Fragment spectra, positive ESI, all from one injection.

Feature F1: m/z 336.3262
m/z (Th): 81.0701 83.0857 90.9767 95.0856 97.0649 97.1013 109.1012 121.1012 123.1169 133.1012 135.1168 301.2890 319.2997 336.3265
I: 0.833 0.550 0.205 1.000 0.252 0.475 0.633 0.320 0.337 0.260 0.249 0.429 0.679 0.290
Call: C22H42NO+; most likely C22H41NO as [M+H]+. No structure assigned. Estimated probability 0.94. Elutes at 12.3 min.
Annotated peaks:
- 336.3265 C22H42NO+ (precursor)
- 319.2997 C22H39O+ (loss of NH3)
- 301.2890 C22H37+ (loss of H2O + NH3)
- 135.1168 C10H15+
- 133.1012 C10H13+
- 123.1169 C9H15+
- 121.1012 C9H13+
- 109.1012 C8H13+
- 97.1013 C7H13+
- 97.0649 C6H9O+
- 95.0856 C7H11+
- 83.0857 C6H11+
- 81.0701 C6H9+

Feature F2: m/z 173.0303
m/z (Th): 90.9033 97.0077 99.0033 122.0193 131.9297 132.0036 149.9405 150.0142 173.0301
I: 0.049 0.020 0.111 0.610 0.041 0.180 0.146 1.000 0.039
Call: Unassigned. Elutes at 13.3 min.

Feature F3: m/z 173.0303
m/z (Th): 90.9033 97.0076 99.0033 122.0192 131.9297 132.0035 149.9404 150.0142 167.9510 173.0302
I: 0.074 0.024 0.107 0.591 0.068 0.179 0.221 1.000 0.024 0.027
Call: No confident match or formula. Elutes at 13.4 min.

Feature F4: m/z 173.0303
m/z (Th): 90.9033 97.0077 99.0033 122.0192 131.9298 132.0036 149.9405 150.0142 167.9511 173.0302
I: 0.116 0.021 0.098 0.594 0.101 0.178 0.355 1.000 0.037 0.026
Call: Unassigned. Elutes at 13.5 min.

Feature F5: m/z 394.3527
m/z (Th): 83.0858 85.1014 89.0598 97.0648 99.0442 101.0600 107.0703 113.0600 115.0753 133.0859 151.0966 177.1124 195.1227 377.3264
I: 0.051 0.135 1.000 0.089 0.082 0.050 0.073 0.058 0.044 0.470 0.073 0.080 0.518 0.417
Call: C21H48NO5+; most likely C21H44O5 as [M+NH4]+. No structure assigned. Likely class: Organooxygen compounds. Estimated probability 0.91. Elutes at 11.1 min.
Annotated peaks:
- 377.3264 C21H45O5+ (loss of NH3)
- 195.1227 C8H19O5+ (loss of C13H29N)
- 151.0966 C6H15O4+
- 115.0753 C6H11O2+
- 113.0600 C6H9O2+
- 107.0703 C4H11O3+
- 101.0600 C5H9O2+
- 99.0442 C5H7O2+
- 97.0648 C6H9O+
- 85.1014 C6H13+
- 83.0858 C6H11+
Ranked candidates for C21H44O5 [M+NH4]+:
- 2-[2-[2-(2-tridecoxyethoxy)ethoxy]ethoxy]ethanol, CCCCCCCCCCCCCOCCOCCOCCOCCO 0.13
- 2-[2-[2-(2-tridecan-7-yloxyethoxy)ethoxy]ethoxy]ethanol, CCCCCCC(CCCCCC)OCCOCCOCCOCCO 0.06
- CCCCCCCCCCCC(C)OCCOCCOCCOCCO (in silico) 0.04
- other 0.77

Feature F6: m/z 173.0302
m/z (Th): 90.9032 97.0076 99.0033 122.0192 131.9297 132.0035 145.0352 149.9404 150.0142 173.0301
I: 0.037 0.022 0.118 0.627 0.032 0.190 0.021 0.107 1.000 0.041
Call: No confident match or formula. Elutes at 13.2 min.

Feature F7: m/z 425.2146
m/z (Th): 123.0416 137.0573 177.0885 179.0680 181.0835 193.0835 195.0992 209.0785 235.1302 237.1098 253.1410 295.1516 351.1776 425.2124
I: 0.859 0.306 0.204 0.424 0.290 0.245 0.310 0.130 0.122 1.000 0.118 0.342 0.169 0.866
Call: C20H34NaO8+; most likely C20H34O8 as [M+Na]+. No structure assigned. Estimated probability 0.93. Elutes at 12.8 min.
Annotated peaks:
- 425.2124 C20H34NaO8+ (precursor)
- 351.1776 C17H28NaO6+ (loss of C3H6O2)
- 295.1516 C14H24NaO5+ (loss of C6H10O3)
- 253.1410 C12H22NaO4+ (loss of C8H12O4)
- 237.1098 C11H18NaO4+ (loss of C9H16O4)
- 235.1302 C12H20NaO3+ (loss of C8H14O5)
- 209.0785 C9H14NaO4+
- 195.0992 C9H16NaO3+
- 193.0835 C9H14NaO3+
- 181.0835 C8H14NaO3+
- 179.0680 C8H12NaO3+
- 177.0885 C9H14NaO2+
- 137.0573 C6H10NaO2+
- 123.0416 C5H8NaO2+

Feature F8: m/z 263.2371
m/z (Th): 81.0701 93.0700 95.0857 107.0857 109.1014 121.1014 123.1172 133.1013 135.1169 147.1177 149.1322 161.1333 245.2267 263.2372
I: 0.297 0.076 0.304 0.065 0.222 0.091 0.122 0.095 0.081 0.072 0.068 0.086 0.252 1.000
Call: Ion formula C18H31O+; adduct and structure open. Likely class: Fatty Acyls. Estimated probability 1.00. Elutes at 11.3 min.
Annotated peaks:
- 263.2372 C18H31O+ (precursor)
- 245.2267 C18H29+ (loss of H2O)
- 161.1333 C12H17+ (loss of C6H14O)
- 149.1322 C11H17+ (loss of C7H14O)
- 147.1177 C11H15+ (loss of C7H16O)
- 135.1169 C10H15+ (loss of C8H16O)
- 133.1013 C10H13+ (loss of C8H18O)
- 123.1172 C9H15+ (loss of C9H16O)
- 121.1014 C9H13+ (loss of C9H18O)
- 109.1014 C8H13+ (loss of C10H18O)
- 107.0857 C8H11+ (loss of C10H20O)
- 95.0857 C7H11+ (loss of C11H20O)
- 93.0700 C7H9+ (loss of C11H22O)
- 81.0701 C6H9+ (loss of C12H22O)

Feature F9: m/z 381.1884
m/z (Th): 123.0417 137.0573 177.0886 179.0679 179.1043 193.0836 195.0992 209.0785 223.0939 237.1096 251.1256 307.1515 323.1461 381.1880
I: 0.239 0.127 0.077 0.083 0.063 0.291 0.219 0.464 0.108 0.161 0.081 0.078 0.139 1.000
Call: C18H30NaO7+; most likely C18H30O7 as [M+Na]+. No structure assigned. Estimated probability 0.96. Elutes at 12.2 min.
Annotated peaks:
- 381.1880 C18H30NaO7+ (precursor)
- 323.1461 C15H24NaO6+ (loss of C3H6O)
- 307.1515 C15H24NaO5+ (loss of C3H6O2)
- 251.1256 C12H20NaO4+ (loss of C6H10O3)
- 237.1096 C11H18NaO4+ (loss of C7H12O3)
- 223.0939 C10H16NaO4+ (loss of C8H14O3)
- 209.0785 C9H14NaO4+ (loss of C9H16O3)
- 195.0992 C9H16NaO3+ (loss of C9H14O4)
- 193.0836 C9H14NaO3+ (loss of C9H16O4)
- 179.1043 C9H16NaO2+
- 179.0679 C8H12NaO3+
- 177.0886 C9H14NaO2+
- 137.0573 C6H10NaO2+
- 123.0417 C5H8NaO2+

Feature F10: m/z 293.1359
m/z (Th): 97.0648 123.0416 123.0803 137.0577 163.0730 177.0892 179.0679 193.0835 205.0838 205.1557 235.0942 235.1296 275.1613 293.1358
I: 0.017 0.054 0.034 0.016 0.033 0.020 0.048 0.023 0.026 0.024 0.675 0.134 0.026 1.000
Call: C14H22NaO5+; most likely C14H22O5 as [M+Na]+. No structure assigned. Estimated probability 0.97. Elutes at 11.7 min.
Annotated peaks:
- 293.1358 C14H22NaO5+ (precursor)
- 235.1296 C12H20NaO3+ (loss of C2H2O2)
- 235.0942 C11H16NaO4+ (loss of C3H6O)
- 179.0679 C8H12NaO3+ (loss of C6H10O2)
- 163.0730 C8H12NaO2+ (loss of C6H10O3)
- 123.0416 C5H8NaO2+ (loss of C9H14O3)

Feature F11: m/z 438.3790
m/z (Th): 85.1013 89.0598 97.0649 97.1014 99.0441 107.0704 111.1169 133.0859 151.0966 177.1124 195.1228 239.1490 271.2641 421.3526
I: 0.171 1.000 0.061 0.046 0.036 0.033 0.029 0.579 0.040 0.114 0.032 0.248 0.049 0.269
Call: C23H52NO6+; most likely C23H48O6 as [M+NH4]+. No structure assigned. Likely class: Organooxygen compounds. Estimated probability 0.98. Elutes at 11.1 min.
Annotated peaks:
- 421.3526 C23H49O6+ (loss of NH3)
- 239.1490 C10H23O6+ (loss of C13H29N)
- 151.0966 C6H15O4+
- 97.1014 C7H13+
- 97.0649 C6H9O+
- 85.1013 C6H13+
Ranked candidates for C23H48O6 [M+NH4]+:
- 2-[2-[2-[2-(2-tridecoxyethoxy)ethoxy]ethoxy]ethoxy]ethanol, CCCCCCCCCCCCCOCCOCCOCCOCCOCCO 0.30
- other 0.70

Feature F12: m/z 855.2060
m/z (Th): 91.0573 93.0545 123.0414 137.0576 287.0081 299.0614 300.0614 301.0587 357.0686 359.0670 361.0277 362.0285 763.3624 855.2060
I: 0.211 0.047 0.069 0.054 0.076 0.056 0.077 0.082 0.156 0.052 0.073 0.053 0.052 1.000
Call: Unknown. Elutes at 11.6 min.

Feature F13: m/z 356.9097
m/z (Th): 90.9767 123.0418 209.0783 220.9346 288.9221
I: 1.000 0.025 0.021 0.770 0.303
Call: No confident match or formula. Elutes at 13.2 min.

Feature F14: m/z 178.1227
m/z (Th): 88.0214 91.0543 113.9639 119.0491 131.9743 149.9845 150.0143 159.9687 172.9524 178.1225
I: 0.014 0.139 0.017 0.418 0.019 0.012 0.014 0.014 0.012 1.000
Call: Ion formula C11H16NO+; adduct and structure open. Estimated probability 1.00. Elutes at 14.6 min.
Annotated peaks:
- 178.1225 C11H16NO+ (precursor)
- 119.0491 C8H7O+ (loss of C3H9N)
- 91.0543 C7H7+ (loss of C4H9NO)
Ranked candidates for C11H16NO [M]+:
- [(E)-2-(4-hydroxyphenyl)ethenyl]-trimethylazanium, C[N+](C)(C)C=Cc1ccc(O)cc1 0.12
- trimethyl(phenacyl)azanium, C[N+](C)(C)CC(=O)c1ccccc1 0.10
- trimethyl-(4-methylbenzoyl)azanium, Cc1ccc(C(=O)[N+](C)(C)C)cc1 0.06
- (2-formylphenyl)methyl-trimethylazanium, C[N+](C)(C)Cc1ccccc1C=O 0.05
- other 0.67

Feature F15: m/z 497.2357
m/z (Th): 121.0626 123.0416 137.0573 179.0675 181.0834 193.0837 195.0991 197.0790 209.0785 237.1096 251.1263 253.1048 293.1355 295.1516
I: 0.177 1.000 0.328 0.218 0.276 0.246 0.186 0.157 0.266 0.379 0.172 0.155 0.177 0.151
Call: C23H38NaO10+; most likely C23H38O10 as [M+Na]+. No structure assigned. Estimated probability 0.91. Elutes at 12.2 min.
Annotated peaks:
- 295.1516 C14H24NaO5+
- 293.1355 C14H22NaO5+
- 253.1048 C11H18NaO5+
- 251.1263 C12H20NaO4+
- 237.1096 C11H18NaO4+
- 209.0785 C9H14NaO4+
- 197.0790 C8H14NaO4+
- 195.0991 C9H16NaO3+
- 193.0837 C9H14NaO3+
- 181.0834 C8H14NaO3+
- 179.0675 C8H12NaO3+
- 137.0573 C6H10NaO2+
- 123.0416 C5H8NaO2+
- 121.0626 C6H10NaO+

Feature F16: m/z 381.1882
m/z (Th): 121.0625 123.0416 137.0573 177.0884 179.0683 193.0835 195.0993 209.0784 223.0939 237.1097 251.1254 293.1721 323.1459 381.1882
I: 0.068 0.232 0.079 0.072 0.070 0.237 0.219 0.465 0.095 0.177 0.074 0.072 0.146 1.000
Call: C18H30NaO7+; most likely C18H30O7 as [M+Na]+. No structure assigned. Estimated probability 0.96. Elutes at 11.7 min.
Annotated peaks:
- 381.1882 C18H30NaO7+ (precursor)
- 323.1459 C15H24NaO6+ (loss of C3H6O)
- 293.1721 C15H26NaO4+ (loss of C3H4O3)
- 251.1254 C12H20NaO4+ (loss of C6H10O3)
- 237.1097 C11H18NaO4+ (loss of C7H12O3)
- 223.0939 C10H16NaO4+ (loss of C8H14O3)
- 209.0784 C9H14NaO4+ (loss of C9H16O3)
- 195.0993 C9H16NaO3+ (loss of C9H14O4)
- 193.0835 C9H14NaO3+ (loss of C9H16O4)
- 179.0683 C8H12NaO3+
- 177.0884 C9H14NaO2+
- 137.0573 C6H10NaO2+
- 123.0416 C5H8NaO2+
- 121.0625 C6H10NaO+

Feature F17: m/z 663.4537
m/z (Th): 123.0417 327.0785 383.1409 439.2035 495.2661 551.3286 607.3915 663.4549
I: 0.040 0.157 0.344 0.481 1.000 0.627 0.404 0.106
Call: [M+H]+ of Tris(2,4-di-tert-butylphenyl)phosphate (C42H63O4P); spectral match. C(C)(C)(C)c1ccc(OP(=O)(Oc2ccc(C(C)(C)C)cc2C(C)(C)C)Oc2ccc(C(C)(C)C)cc2C(C)(C)C)c(C(C)(C)C)c1. Class: Organic acids and derivatives > Organic phosphoric acids and derivatives. Elutes at 13.1 min.
Annotated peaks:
- 663.4549 C42H64O4P+ (precursor)
- 607.3915 C38H56O4P+ (loss of C4H8)
- 551.3286 C34H48O4P+ (loss of C8H16)
- 495.2661 C30H40O4P+ (loss of C12H24)
- 439.2035 C26H32O4P+
- 383.1409 C22H24O4P+

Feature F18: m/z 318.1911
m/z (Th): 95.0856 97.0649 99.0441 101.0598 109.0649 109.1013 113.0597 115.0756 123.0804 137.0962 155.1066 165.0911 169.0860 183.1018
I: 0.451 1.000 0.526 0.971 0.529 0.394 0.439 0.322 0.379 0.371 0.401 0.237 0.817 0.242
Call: Ion formula C15H28NO6+; adduct and structure open. Estimated probability 0.94. Elutes at 11.1 min.
Annotated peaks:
- 183.1018 C10H15O3+ (loss of C5H13NO3)
- 169.0860 C9H13O3+ (loss of C6H15NO3)
- 165.0911 C10H13O2+ (loss of C5H15NO4)
- 155.1066 C9H15O2+ (loss of C6H13NO4)
- 137.0962 C9H13O+ (loss of C6H15NO5)
- 115.0756 C6H11O2+
- 113.0597 C6H9O2+
- 109.1013 C8H13+
- 109.0649 C7H9O+
- 101.0598 C5H9O2+
- 99.0441 C5H7O2+
- 97.0649 C6H9O+
- 95.0856 C7H11+

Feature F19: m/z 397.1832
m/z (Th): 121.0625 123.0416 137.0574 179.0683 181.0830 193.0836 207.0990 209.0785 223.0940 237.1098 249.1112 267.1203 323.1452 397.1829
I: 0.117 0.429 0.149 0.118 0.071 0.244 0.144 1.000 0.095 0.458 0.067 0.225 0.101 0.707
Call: C18H30NaO8+; most likely C18H30O8 as [M+Na]+. No structure assigned. Estimated probability 0.91. Elutes at 11.7 min.
Annotated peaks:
- 397.1829 C18H30NaO8+ (precursor)
- 267.1203 C12H20NaO5+ (loss of C6H10O3)
- 237.1098 C11H18NaO4+ (loss of C7H12O4)
- 223.0940 C10H16NaO4+ (loss of C8H14O4)
- 209.0785 C9H14NaO4+ (loss of C9H16O4)
- 207.0990 C10H16NaO3+ (loss of C8H14O5)
- 193.0836 C9H14NaO3+
- 181.0830 C8H14NaO3+
- 179.0683 C8H12NaO3+
- 137.0574 C6H10NaO2+
- 123.0416 C5H8NaO2+
- 121.0625 C6H10NaO+

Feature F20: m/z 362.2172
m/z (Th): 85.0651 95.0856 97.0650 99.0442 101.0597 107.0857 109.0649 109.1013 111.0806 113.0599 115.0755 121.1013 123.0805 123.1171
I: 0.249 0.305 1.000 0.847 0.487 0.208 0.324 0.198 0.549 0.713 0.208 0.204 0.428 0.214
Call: C17H32NO7+; most likely C17H28O7 as [M+NH4]+. No structure assigned. Estimated probability 0.91. Elutes at 11.2 min.
Annotated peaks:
- 123.1171 C9H15+
- 121.1013 C9H13+
- 115.0755 C6H11O2+
- 113.0599 C6H9O2+
- 111.0806 C7H11O+
- 109.1013 C8H13+
- 109.0649 C7H9O+
- 107.0857 C8H11+
- 101.0597 C5H9O2+
- 99.0442 C5H7O2+
- 97.0650 C6H9O+
- 95.0856 C7H11+
- 85.0651 C5H9O+

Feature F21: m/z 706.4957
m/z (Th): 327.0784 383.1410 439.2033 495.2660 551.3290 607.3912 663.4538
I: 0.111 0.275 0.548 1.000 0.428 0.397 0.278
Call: Unassigned. Elutes at 13.1 min.

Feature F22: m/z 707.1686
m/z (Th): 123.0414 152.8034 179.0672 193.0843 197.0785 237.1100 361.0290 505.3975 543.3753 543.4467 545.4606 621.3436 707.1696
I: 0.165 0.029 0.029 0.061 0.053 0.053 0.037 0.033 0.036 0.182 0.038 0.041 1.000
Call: Unknown. Elutes at 12.0 min.

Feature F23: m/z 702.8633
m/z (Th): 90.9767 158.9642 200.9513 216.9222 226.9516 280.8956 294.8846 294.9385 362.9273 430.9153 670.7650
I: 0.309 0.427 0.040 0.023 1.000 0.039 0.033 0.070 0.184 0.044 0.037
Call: Unassigned. Elutes at 13.1 min.

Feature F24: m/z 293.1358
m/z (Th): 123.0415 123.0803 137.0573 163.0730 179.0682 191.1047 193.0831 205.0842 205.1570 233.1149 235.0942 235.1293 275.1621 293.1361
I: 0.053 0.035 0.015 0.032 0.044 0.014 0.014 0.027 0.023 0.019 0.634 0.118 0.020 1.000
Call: C14H22NaO5+; most likely C14H22O5 as [M+Na]+. No structure assigned. Estimated probability 0.97. Elutes at 12.1 min.
Annotated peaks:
- 293.1361 C14H22NaO5+ (precursor)
- 235.0942 C11H16NaO4+ (loss of C3H6O)
- 205.0842 C10H14NaO3+ (loss of C4H8O2)
- 179.0682 C8H12NaO3+ (loss of C6H10O2)
- 163.0730 C8H12NaO2+ (loss of C6H10O3)
- 123.0415 C5H8NaO2+ (loss of C9H14O3)

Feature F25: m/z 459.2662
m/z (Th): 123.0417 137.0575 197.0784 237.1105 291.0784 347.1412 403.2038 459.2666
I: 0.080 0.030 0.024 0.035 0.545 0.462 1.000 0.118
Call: No annotation. Elutes at 11.4 min.

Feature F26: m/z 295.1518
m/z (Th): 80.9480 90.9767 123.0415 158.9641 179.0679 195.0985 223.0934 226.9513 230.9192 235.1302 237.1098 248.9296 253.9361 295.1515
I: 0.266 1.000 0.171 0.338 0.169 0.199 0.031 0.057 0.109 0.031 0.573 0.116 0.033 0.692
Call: Not annotated. Elutes at 13.3 min.

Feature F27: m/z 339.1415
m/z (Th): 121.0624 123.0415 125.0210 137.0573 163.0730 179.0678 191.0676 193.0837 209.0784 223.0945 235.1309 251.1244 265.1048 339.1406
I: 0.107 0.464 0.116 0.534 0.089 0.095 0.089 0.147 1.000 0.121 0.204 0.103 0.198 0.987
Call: C15H24NaO7+; most likely C15H24O7 as [M+Na]+. No structure assigned. Estimated probability 0.90. Elutes at 12.7 min.
Annotated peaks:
- 339.1406 C15H24NaO7+ (precursor)
- 265.1048 C12H18NaO5+ (loss of C3H6O2)
- 235.1309 C12H20NaO3+ (loss of C3H4O4)
- 223.0945 C10H16NaO4+ (loss of C5H8O3)
- 209.0784 C9H14NaO4+ (loss of C6H10O3)
- 193.0837 C9H14NaO3+ (loss of C6H10O4)
- 191.0676 C9H12NaO3+ (loss of C6H12O4)
- 179.0678 C8H12NaO3+ (loss of C7H12O4)
- 163.0730 C8H12NaO2+ (loss of C7H12O5)
- 137.0573 C6H10NaO2+
- 125.0210 C4H6NaO3+
- 123.0415 C5H8NaO2+
- 121.0624 C6H10NaO+

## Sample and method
Source given for the study: environmental samples
Instrument: Q Exactive
Extract: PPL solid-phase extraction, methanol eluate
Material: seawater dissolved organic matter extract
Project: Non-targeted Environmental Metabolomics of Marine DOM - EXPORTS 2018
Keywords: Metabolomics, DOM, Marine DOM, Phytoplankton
